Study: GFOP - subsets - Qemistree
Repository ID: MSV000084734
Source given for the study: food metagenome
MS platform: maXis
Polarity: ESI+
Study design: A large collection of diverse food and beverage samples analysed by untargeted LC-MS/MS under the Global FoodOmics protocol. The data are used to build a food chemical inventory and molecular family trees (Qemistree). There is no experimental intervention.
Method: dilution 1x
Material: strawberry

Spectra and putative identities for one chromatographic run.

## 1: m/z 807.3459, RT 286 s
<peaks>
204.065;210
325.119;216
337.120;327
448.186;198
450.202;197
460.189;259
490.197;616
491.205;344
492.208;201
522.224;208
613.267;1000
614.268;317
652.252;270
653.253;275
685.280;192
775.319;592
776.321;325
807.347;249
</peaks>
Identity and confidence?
Ion C41H51N4O13+, likely [M+H]+ of C41H50N4O13; structure open. Class: Tetrapyrroles and derivatives.
Candidates for C41H50N4O13 [M+H]+, with the chance of each: C=CC1=C(C)C(Cc2[nH]c(C3c4[nH]c(Cc5[nH]c(C=O)c(C)c5CCOC5OC(CO)C(O)C(O)C5O)c(C)c4C(=O)C3C(=O)OC)c(CCC(=O)O)c2C)NC1=O 0.50 | something else 0.50
Peak formulas, by exact mass: 807.347 precursor | 775.319 C40H47N4O12+ | 522.224 C28H32N3O7+ | 492.208 C21H34NO12+ | 490.197 C27H28N3O6+ | 450.202 C25H28N3O5+ | 448.186 C25H26N3O5+ | 337.120 C7H21N4O11+ | 325.119 C18H17N2O4+ | 204.065 C11H10NO3+

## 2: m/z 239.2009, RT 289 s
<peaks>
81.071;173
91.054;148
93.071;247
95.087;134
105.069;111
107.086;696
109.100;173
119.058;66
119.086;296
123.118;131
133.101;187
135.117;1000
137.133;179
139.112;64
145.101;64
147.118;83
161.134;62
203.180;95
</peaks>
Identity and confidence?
The ion is C15H27O2+.
Peak formulas, by exact mass: 203.180 C15H23+ | 139.112 C9H15O+ | 137.133 C10H17+ | 135.117 C10H15+ | 123.118 C9H15+ | 119.086 C9H11+ | 107.086 C8H11+ | 95.087 C7H11+ | 93.071 C7H9+ | 91.054 C7H7+

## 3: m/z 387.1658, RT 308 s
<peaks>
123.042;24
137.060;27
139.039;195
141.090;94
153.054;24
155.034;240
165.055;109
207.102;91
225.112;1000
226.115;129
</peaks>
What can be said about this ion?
Ion C18H27O9+, likely [M+H]+ of C18H26O9; structure open. Class: Organooxygen compounds.
Peak formulas, by exact mass: 225.112 C12H17O4+ | 207.102 C12H15O3+ | 165.055 C9H9O3+ | 155.034 C7H7O4+ | 139.039 C7H7O3+

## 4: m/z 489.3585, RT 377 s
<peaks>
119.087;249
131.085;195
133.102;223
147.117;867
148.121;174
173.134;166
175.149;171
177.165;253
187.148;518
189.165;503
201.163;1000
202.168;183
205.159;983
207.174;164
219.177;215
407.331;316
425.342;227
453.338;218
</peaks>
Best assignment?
euscaphic acid, CC1CCC2(C(=O)O)CCC3(C)C(=CCC4C5(C)CC(O)C(O)C(C)(C)C5CCC43C)C2C1(C)O or a close isomer (C30H48O5, [M+H]+). Class: Prenol lipids.
Candidates for C30H48O5 [M+H]+, with the chance of each: euscaphic acid, CC1CCC2(C(=O)O)CCC3(C)C(=CCC4C5(C)CC(O)C(O)C(C)(C)C5CCC43C)C2C1(C)O 0.28 | arjunic acid, CC1(C)CCC2(C(=O)O)CCC3(C)C(=CCC4C5(C)CC(O)C(O)C(C)(C)C5CCC43C)C2C1O 0.07 | CC(C(=O)O)C1(O)CCC2C3=CCC4C5(C)CC(O)C(O)C(C)(C)C5CCC4(C)C3(C)CCC21C 0.04 | CC1(C)CCC2(C(=O)O)CCC3(C)C(=CCC4C5(C)CC(O)C(O)C(C)(C)C5CCC43C)C2(O)C1 0.04 | something else 0.57
Peak formulas, by exact mass: 453.338 C30H45O3+ | 425.342 C29H45O2+ | 407.331 C29H43O+ | 207.174 C14H23O+ | 205.159 C14H21O+ | 201.163 C15H21+ | 189.165 C14H21+ | 187.148 C14H19+ | 177.165 C13H21+ | 175.149 C13H19+ | 147.117 C11H15+ | 133.102 C10H13+ | 131.085 C10H11+

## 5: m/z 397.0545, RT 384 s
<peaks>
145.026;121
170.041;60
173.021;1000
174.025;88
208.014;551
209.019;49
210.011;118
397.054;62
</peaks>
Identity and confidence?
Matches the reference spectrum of Fluopyram. Formula C16H11ClF6N2O, ion [M+H]+, structure O=C(NCCc1ncc(C(F)(F)F)cc1Cl)c1ccccc1C(F)(F)F.
Peak formulas, by exact mass: 397.054 precursor | 208.014 C8H6ClF3N+ (*CCc1ncc(C(F)(F)F)cc1Cl) | 173.021 C8H4F3O+ (*C(=O)c1ccccc1C(F)(F)F) | 145.026 C7H4F3+ (*c1ccccc1C(F)(F)F)

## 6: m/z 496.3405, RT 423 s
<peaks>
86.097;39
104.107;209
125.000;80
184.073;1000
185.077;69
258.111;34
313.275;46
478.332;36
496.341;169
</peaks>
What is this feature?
Level 3: LPC 16:0 | C24H50NO7P | [M+H]+.
Peak formulas, by exact mass: 496.341 precursor | 313.275 C19H37O3+ | 184.073 C5H15NO4P+ | 125.000 C2H6O4P+ | 104.107 C5H14NO+

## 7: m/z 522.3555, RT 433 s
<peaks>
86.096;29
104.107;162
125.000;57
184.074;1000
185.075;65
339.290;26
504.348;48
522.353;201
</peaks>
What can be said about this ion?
Lipid: LPC 18:1 (C26H52NO7P, [M+H]+).
Peak formulas, by exact mass: 522.353 precursor | 184.074 C5H15NO4P+ | 125.000 C2H6O4P+ | 104.107 C5H14NO+

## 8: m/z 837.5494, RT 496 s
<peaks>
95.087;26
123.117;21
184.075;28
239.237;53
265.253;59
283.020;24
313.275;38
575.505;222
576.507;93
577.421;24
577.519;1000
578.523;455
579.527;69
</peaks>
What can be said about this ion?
Ion C43H82O13P+, likely [M+H]+ of C43H81O13P; structure open.
Peak formulas, by exact mass: 577.519 C37H69O4+ | 575.505 C37H67O4+ | 265.253 C18H33O+ | 239.237 C16H31O+

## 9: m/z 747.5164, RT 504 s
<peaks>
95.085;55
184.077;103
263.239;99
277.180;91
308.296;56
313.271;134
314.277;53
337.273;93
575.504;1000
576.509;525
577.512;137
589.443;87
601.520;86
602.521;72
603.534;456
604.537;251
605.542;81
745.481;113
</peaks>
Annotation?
Ion C40H76O10P+, likely [M+H]+ of C40H75O10P; structure open. Class: Glycerophospholipids.
Peak formulas, by exact mass: 603.534 C39H71O4+ | 601.520 C39H69O4+ | 575.504 C37H67O4+ | 337.273 C21H37O3+ | 277.180 C17H25O3+ | 95.085 C7H11+

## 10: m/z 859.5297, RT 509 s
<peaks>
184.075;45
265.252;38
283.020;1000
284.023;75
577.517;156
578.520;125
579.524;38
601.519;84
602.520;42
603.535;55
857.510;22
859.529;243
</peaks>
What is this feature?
Ion C43H81NaO13P+, likely [M+Na]+ of C43H81O13P; structure open. Class: Glycerophospholipids.
Peak formulas, by exact mass: 859.529 precursor | 283.020 C6H13NaO9P+

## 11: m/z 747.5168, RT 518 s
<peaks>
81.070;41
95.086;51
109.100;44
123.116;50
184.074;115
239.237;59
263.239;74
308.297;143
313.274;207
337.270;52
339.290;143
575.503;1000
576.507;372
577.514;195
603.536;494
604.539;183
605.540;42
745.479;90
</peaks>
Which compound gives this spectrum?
Ion C40H76O10P+, likely [M+H]+ of C40H75O10P; structure open. Class: Glycerophospholipids.
Peak formulas, by exact mass: 603.536 C39H71O4+ | 575.503 C37H67O4+ | 339.290 C21H39O3+ | 313.274 C19H37O3+ | 239.237 C16H31O+ | 184.074 C9H12O4+• | 123.116 C9H15+ | 95.086 C7H11+ | 81.070 C6H9+

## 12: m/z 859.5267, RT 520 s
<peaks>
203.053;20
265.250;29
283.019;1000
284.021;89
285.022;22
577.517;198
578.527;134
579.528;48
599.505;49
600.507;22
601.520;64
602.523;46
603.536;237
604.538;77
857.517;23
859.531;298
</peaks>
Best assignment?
Ion C43H81NaO13P+, likely [M+Na]+ of C43H81O13P; structure open. Class: Glycerophospholipids.
Peak formulas, by exact mass: 859.531 precursor | 603.536 C39H71O4+ | 599.505 C39H67O4+ | 577.517 C35H70NaO4+ | 283.019 C6H13NaO9P+

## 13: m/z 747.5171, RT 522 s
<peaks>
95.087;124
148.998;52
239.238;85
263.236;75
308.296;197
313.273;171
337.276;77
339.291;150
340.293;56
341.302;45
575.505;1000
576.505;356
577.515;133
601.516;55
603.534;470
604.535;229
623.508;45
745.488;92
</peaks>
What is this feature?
Ion C40H76O10P+, likely [M+H]+ of C40H75O10P; structure open. Class: Glycerophospholipids.
Peak formulas, by exact mass: 603.534 C39H71O4+ | 575.505 C37H67O4+ | 313.273 C19H37O3+ | 263.236 C18H31O+ | 239.238 C16H31O+

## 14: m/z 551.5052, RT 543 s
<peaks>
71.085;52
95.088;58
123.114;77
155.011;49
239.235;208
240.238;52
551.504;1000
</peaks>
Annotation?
Unknown.

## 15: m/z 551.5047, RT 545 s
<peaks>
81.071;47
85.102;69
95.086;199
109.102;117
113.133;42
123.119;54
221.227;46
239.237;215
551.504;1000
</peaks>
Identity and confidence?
The ion is C35H67O4+.
Peak formulas, by exact mass: 551.504 precursor | 239.237 C16H31O+ | 221.227 C16H29+ | 113.133 C8H17+ | 109.102 C8H13+ | 95.086 C7H11+ | 85.102 C6H13+

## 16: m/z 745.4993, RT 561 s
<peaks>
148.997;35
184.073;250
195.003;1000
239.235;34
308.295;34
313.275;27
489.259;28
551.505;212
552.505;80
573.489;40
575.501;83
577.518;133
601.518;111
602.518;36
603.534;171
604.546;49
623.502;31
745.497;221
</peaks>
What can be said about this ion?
Tentative: PG 16:0_16:0 (C38H75O10P, [M+Na]+). (phosphatidylglycerol (or its isomer BMP)).
Peak formulas, by exact mass: 745.497 precursor | 573.489 C37H65O4+ | 551.505 C35H67O4+ | 195.003 C3H9NaO6P+ | 184.073 C9H12O4+•

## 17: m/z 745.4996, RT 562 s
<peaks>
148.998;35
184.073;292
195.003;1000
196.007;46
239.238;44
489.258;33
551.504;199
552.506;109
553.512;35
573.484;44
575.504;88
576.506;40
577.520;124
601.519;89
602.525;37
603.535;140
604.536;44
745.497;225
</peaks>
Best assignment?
Tentative: PG 16:0_16:0 (C38H75O10P, [M+Na]+). Branching and the place of the chain on the backbone are not determined. Belongs to phosphatidylglycerol (or its isomer BMP).
Peak formulas, by exact mass: 745.497 precursor | 573.484 C35H66NaO4+ | 551.504 C35H67O4+ | 195.003 C3H9NaO6P+ | 184.073 C9H12O4+•

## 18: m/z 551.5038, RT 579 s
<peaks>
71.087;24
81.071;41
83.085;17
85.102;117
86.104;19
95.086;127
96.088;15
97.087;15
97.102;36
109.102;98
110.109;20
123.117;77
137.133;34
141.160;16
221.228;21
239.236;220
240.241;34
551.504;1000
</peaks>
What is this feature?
The ion is C35H67O4+.
Peak formulas, by exact mass: 551.504 precursor | 239.236 C16H31O+ | 137.133 C10H17+ | 123.117 C9H15+ | 109.102 C8H13+ | 95.086 C7H11+ | 85.102 C6H13+ | 83.085 C6H11+ | 81.071 C6H9+

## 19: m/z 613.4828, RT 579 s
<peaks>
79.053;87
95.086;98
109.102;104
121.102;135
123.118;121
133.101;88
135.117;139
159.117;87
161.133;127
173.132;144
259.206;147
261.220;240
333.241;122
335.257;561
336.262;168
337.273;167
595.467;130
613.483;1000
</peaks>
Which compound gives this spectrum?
Ion C39H65O5+, likely [M+H]+ of C39H64O5; structure open. Class: Glycerolipids.
Peak formulas, by exact mass: 613.483 precursor | 337.273 C21H37O3+ | 335.257 C21H35O3+ | 333.241 C21H33O3+ | 261.220 C18H29O+ | 259.206 C18H27O+ | 173.132 C13H17+ | 161.133 C12H17+ | 159.117 C12H15+ | 135.117 C10H15+ | 133.101 C10H13+ | 123.118 C9H15+ | 121.102 C9H13+ | 109.102 C8H13+ | 95.086 C7H11+

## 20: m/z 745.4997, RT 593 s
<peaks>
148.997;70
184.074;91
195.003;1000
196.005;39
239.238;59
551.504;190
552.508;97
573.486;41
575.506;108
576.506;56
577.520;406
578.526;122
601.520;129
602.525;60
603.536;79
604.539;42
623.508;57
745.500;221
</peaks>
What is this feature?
[M+Na]+ of C38H75O10P. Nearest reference: PG 32:0; the fit is partial.
Peak formulas, by exact mass: 745.500 precursor | 575.506 C37H67O4+ | 551.504 C35H67O4+ | 239.238 C16H31O+ | 195.003 C3H9NaO6P+

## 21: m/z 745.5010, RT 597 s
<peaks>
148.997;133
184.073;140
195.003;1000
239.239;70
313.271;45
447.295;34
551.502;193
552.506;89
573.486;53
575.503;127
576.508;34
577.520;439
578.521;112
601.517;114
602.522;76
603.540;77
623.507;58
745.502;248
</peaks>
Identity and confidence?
[M+Na]+ of C38H75O10P. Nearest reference: PG 32:0; the fit is partial. Only the total of carbons and double bonds is known.
Peak formulas, by exact mass: 745.502 precursor | 195.003 C3H9NaO6P+ | 184.073 C9H12O4+•

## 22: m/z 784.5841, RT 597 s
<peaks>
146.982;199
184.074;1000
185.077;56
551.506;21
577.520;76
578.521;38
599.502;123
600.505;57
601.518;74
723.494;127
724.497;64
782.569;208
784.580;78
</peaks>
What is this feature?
Ion C44H83NO8P+, likely [M+H]+ of C44H82NO8P; structure open.
Peak formulas, by exact mass: 784.580 precursor | 601.518 C39H69O4+ | 599.502 C39H67O4+ | 577.520 C37H69O4+ | 184.074 C5H15NO4P+

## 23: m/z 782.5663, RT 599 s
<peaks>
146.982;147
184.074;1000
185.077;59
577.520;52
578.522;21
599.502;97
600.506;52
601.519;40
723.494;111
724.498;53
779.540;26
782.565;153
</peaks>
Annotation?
The ion is C42H82NNaO8P+. Class: Glycerophospholipids.
Peak formulas, by exact mass: 782.565 precursor | 723.494 C39H73NaO8P+ | 577.520 C37H69O4+ | 146.982 C2H5NaO4P+

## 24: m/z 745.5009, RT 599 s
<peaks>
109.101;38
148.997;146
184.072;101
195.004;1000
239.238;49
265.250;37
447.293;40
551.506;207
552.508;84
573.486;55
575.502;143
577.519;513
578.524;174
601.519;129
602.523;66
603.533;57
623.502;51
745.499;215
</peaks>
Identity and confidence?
Ion formula probably C38H75NaO10P+.
Peak formulas, by exact mass: 745.499 precursor | 623.502 C34H72O7P+ | 603.533 C37H72NaO4+ | 601.519 C37H70NaO4+ | 551.506 C35H67O4+ | 239.238 C16H31O+ | 195.004 C3H9NaO6P+ | 184.072 C9H12O4+• | 148.997 C2H7NaO4P+

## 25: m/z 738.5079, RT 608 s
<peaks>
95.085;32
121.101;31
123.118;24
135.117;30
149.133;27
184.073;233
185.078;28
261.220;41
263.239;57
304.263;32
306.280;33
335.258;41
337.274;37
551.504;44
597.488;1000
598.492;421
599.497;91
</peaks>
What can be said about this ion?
The ion is C41H73NO8P+. Class: Glycerophospholipids.
Peak formulas, by exact mass: 597.488 C39H65O4+ | 551.504 C35H67O4+ | 335.258 C21H35O3+ | 184.073 C5H15NO4P+

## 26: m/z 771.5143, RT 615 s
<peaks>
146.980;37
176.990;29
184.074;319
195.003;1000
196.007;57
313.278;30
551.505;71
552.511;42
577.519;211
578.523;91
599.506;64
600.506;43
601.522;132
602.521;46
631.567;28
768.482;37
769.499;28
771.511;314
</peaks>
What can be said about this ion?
Unknown.

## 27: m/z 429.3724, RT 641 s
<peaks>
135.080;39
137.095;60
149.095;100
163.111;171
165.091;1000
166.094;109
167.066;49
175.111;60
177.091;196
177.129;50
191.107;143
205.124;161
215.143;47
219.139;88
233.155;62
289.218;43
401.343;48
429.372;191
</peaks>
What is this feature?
The ion is C29H49O2+. Class: Prenol lipids.
Candidates for C29H48O2 [M+H]+, with the chance of each: Cc1c(C)c2c(c(C)c1O)CCC(C)(C=CCC(C)CCCC(C)CCCC(C)C)O2 0.26 | something else 0.74
Peak formulas, by exact mass: 429.372 precursor | 401.343 C27H45O2+ | 219.139 C14H19O2+ | 215.143 C15H19O+ | 191.107 C12H15O2+ | 177.091 C11H13O2+ | 175.111 C12H15O+ | 165.091 C10H13O2+ | 163.111 C11H15O+ | 149.095 C10H13O+

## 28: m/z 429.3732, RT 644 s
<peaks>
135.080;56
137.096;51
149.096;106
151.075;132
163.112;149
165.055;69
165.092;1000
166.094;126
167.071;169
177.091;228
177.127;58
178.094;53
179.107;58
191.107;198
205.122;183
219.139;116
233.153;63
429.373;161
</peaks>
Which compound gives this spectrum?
Ion formula probably C29H49O2+.
Peak formulas, by exact mass: 429.373 precursor | 233.153 C15H21O2+ | 219.139 C14H19O2+ | 205.122 C13H17O2+ | 191.107 C12H15O2+ | 179.107 C11H15O2+ | 177.127 C12H17O+ | 177.091 C11H13O2+ | 165.092 C10H13O2+ | 163.112 C11H15O+ | 151.075 C9H11O2+ | 149.096 C10H13O+ | 137.096 C9H13O+ | 135.080 C9H11O+

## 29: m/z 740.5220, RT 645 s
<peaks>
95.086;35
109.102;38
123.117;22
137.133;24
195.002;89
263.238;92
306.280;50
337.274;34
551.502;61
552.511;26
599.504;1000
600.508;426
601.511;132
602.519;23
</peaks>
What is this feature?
Level 3: PE 36:4 | C41H74NO8P | [M+H]+.
Peak formulas, by exact mass: 599.504 C39H67O4+ | 551.502 C35H67O4+ | 306.280 C20H36NO+

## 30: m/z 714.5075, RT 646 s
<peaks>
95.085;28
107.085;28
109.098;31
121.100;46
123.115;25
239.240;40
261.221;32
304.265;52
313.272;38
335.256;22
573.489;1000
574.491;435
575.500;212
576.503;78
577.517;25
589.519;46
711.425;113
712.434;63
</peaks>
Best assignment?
[M+H]+ of PE 34:3, C39H72NO8P (rule-based lipid annotation).
Peak formulas, by exact mass: 589.519 C38H69O4+ | 573.489 C37H65O4+

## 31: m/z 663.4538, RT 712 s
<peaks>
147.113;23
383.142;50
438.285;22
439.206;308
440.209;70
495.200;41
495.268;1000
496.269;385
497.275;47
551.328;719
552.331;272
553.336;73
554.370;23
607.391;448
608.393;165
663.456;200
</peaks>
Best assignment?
Level 2: Tris(2,4-di-tert-butylphenyl)phosphate | C42H63O4P | [M+H]+ | CC(C)(C)c1ccc(OP(=O)(Oc2ccc(C(C)(C)C)cc2C(C)(C)C)Oc2ccc(C(C)(C)C)cc2C(C)(C)C)c(C(C)(C)C)c1. Belongs to Organic acids and derivatives / Organic phosphoric acids and derivatives.
Peak formulas, by exact mass: 663.456 precursor | 607.391 C38H56O4P+ | 551.328 C34H48O4P+ | 495.268 C30H40O4P+ | 383.142 C22H24O4P+

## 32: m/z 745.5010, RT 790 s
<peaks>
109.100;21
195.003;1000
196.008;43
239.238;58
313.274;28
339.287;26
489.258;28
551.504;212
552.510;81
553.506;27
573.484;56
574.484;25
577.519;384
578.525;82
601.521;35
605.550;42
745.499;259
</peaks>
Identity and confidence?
[M+Na]+ of C38H75O10P. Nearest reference: PG 16:0_16:0; the fit is partial. Belongs to phosphatidylglycerol (or its isomer BMP).
Peak formulas, by exact mass: 745.499 precursor | 573.484 C35H66NaO4+ | 489.258 C22H43NaO8P+ | 313.274 C19H37O3+ | 239.238 C16H31O+ | 195.003 C3H9NaO6P+
